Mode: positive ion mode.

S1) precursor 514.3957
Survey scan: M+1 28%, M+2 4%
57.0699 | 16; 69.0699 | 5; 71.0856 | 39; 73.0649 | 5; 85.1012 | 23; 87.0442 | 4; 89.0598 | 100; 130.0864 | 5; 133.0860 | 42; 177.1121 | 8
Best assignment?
Ion C25H56NO9+, likely [M+NH4]+ of C25H52O9; structure open. (p = 0.97). RT = 12.1 min Collision energy 35.
Possible structures for C25H52O9 [M+NH4]+ (probability): CCCCCCCCCOCCOCCOCCOCCOCCOCCOCCOCCO (0.46); CC(C)CCCCCCOCCOCCOCCOCCOCCOCCOCCOCCO (in silico) (0.03); something else (0.51)

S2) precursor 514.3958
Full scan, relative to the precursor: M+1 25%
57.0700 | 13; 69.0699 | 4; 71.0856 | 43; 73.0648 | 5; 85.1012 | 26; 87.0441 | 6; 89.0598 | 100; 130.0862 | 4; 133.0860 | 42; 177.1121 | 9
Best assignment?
Ion C25H56NO9+, likely [M+NH4]+ of C25H52O9; structure open. Class: Organooxygen compounds. (p = 0.97). RT = 12.1 min Collision energy 35.
Possible structures for C25H52O9 [M+NH4]+ (probability): CCCCCCCCCOCCOCCOCCOCCOCCOCCOCCOCCO (0.46); CC(C)CCCCCCOCCOCCOCCOCCOCCOCCOCCOCCO (in silico) (0.03); something else (0.51)

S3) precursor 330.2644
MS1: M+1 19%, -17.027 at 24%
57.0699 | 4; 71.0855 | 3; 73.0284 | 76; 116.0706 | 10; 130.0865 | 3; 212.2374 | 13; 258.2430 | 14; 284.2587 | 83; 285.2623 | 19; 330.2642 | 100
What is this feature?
Composition C18H36NO4+; not identified further. Class: Carboxylic acids and derivatives. (p = 0.96). RT = 12.1 min Collision energy 35.

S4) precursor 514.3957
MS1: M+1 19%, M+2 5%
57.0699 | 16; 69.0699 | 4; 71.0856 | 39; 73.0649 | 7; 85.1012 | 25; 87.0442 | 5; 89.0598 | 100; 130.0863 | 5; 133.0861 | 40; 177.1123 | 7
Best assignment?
Ion C25H56NO9+, likely [M+NH4]+ of C25H52O9; structure open. Class: Organooxygen compounds. (p = 0.97). RT = 12.1 min Collision energy 35.
Possible structures for C25H52O9 [M+NH4]+ (probability): CCCCCCCCCOCCOCCOCCOCCOCCOCCOCCOCCO (0.46); CC(C)CCCCCCOCCOCCOCCOCCOCCOCCOCCOCCO (in silico) (0.03); something else (0.51)

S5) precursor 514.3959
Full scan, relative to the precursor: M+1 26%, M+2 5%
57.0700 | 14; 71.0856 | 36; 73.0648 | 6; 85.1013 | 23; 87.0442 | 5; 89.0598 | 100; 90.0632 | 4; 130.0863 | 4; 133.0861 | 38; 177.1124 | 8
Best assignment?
Ion C25H56NO9+, likely [M+NH4]+ of C25H52O9; structure open. (p = 0.97). RT = 12.1 min Collision energy 35.
Possible structures for C25H52O9 [M+NH4]+ (probability): CCCCCCCCCOCCOCCOCCOCCOCCOCCOCCOCCO (0.46); CC(C)CCCCCCOCCOCCOCCOCCOCCOCCOCCOCCO (in silico) (0.03); something else (0.51)

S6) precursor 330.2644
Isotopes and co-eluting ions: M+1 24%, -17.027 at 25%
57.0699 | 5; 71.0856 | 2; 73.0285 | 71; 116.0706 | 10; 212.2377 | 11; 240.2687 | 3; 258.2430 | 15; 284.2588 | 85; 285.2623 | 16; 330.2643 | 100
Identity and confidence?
Composition C18H36NO4+; not identified further. Class: Carboxylic acids and derivatives. (p = 0.96). RT = 12.2 min Collision energy 35.

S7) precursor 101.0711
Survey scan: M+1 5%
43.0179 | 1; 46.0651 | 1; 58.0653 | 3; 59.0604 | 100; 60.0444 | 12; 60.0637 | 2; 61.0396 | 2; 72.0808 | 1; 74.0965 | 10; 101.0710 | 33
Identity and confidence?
Ion C4H9N2O+, likely [M+H]+ of C4H8N2O; structure open. (p = 0.78). RT = 12.2 min Collision energy 35.
Possible structures for C4H8N2O [M+H]+ (probability): N-(1-aminoethenyl)acetamide, C=C(N)NC(C)=O (0.19); N-(methyliminomethyl)acetamide, CN=CNC(C)=O (0.07); something else (0.74)

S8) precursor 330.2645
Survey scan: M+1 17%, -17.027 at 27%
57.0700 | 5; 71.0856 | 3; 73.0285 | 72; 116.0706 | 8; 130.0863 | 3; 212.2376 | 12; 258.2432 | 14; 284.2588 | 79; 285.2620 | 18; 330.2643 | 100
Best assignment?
Composition C18H36NO4+; not identified further. Class: Carboxylic acids and derivatives. (p = 0.96). RT = 12.2 min Collision energy 35.

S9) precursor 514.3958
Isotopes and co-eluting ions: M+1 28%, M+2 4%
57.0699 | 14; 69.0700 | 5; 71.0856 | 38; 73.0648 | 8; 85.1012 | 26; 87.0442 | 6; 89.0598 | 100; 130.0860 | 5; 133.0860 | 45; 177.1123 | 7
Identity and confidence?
Ion C25H56NO9+, likely [M+NH4]+ of C25H52O9; structure open. Class: Organooxygen compounds. (p = 0.97). RT = 12.2 min Collision energy 35.
Possible structures for C25H52O9 [M+NH4]+ (probability): CCCCCCCCCOCCOCCOCCOCCOCCOCCOCCOCCO (0.46); CC(C)CCCCCCOCCOCCOCCOCCOCCOCCOCCOCCO (in silico) (0.03); something else (0.51)

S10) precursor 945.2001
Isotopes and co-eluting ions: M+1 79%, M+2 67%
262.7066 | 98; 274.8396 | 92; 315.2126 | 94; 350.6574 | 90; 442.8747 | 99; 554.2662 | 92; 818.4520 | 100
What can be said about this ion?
Not annotated. RT = 12.2 min Collision energy 35.

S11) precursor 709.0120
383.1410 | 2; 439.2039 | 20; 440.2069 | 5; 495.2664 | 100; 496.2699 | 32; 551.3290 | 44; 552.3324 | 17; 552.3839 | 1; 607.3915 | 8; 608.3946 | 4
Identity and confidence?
Not annotated. RT = 12.2 min Collision energy 35.

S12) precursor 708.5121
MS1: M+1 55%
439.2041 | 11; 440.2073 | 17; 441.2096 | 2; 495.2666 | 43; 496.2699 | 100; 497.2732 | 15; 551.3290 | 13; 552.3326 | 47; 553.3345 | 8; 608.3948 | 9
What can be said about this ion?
No annotation. RT = 12.2 min Collision energy 35.

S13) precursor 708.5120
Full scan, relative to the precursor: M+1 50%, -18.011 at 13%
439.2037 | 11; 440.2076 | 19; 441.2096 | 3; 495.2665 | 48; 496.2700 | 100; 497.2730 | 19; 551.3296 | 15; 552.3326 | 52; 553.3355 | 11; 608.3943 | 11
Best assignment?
Not annotated. RT = 12.3 min Collision energy 35.

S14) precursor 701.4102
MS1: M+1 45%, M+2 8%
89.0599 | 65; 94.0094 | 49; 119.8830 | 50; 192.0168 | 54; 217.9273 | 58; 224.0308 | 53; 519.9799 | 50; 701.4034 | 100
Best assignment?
Not annotated. RT = 12.3 min Collision energy 35.

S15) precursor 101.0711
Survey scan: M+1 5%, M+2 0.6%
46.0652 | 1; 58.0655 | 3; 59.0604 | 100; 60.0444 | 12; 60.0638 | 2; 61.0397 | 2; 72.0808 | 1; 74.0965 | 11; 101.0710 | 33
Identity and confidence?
Ion C4H9N2O+, likely [M+H]+ of C4H8N2O; structure open. (p = 0.79). RT = 12.3 min Collision energy 35.
Possible structures for C4H8N2O [M+H]+ (probability): N-(1-aminoethenyl)acetamide, C=C(N)NC(C)=O (0.19); N-(methyliminomethyl)acetamide, CN=CNC(C)=O (0.07); something else (0.74)

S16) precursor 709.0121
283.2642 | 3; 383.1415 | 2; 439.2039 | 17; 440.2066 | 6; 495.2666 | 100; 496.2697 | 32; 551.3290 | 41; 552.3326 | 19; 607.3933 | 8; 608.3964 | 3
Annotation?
Not annotated. RT = 12.3 min Collision energy 35.

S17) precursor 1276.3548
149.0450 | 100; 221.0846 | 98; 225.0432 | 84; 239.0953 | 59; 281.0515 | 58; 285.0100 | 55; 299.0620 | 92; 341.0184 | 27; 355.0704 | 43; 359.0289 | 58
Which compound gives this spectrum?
Not annotated. RT = 12.3 min Collision energy 35.

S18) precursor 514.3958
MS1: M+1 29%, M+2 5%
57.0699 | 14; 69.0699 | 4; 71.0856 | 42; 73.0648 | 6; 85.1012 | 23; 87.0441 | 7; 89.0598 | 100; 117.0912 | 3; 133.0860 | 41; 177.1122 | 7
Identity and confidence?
Ion C25H56NO9+, likely [M+NH4]+ of C25H52O9; structure open. Class: Organooxygen compounds. (p = 0.97). RT = 12.3 min Collision energy 35.
Possible structures for C25H52O9 [M+NH4]+ (probability): CCCCCCCCCOCCOCCOCCOCCOCCOCCOCCOCCO (0.46); CC(C)CCCCCCOCCOCCOCCOCCOCCOCCOCCOCCO (in silico) (0.03); something else (0.51)

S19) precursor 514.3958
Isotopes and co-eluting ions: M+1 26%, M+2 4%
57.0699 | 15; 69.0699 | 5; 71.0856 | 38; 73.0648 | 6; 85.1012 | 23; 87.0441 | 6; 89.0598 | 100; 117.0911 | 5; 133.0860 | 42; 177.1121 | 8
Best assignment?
Ion C25H56NO9+, likely [M+NH4]+ of C25H52O9; structure open. Class: Organooxygen compounds. (p = 0.97). RT = 12.4 min Collision energy 35.
Possible structures for C25H52O9 [M+NH4]+ (probability): CCCCCCCCCOCCOCCOCCOCCOCCOCCOCCOCCO (0.46); CC(C)CCCCCCOCCOCCOCCOCCOCCOCCOCCOCCO (in silico) (0.03); something else (0.51)

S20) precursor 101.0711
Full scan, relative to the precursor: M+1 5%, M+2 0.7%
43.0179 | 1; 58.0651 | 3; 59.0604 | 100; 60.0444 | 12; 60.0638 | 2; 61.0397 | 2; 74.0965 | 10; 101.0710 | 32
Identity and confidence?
Ion C4H9N2O+, likely [M+H]+ of C4H8N2O; structure open. (p = 0.82). RT = 12.4 min Collision energy 35.
Possible structures for C4H8N2O [M+H]+ (probability): N-(1-aminoethylidene)acetamide, CC(=O)N=C(C)N (0.20); N-(methyliminomethyl)acetamide, CN=CNC(C)=O (0.05); something else (0.75)

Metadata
Acquired on: Thermo Orbitrap Exploris 480
Study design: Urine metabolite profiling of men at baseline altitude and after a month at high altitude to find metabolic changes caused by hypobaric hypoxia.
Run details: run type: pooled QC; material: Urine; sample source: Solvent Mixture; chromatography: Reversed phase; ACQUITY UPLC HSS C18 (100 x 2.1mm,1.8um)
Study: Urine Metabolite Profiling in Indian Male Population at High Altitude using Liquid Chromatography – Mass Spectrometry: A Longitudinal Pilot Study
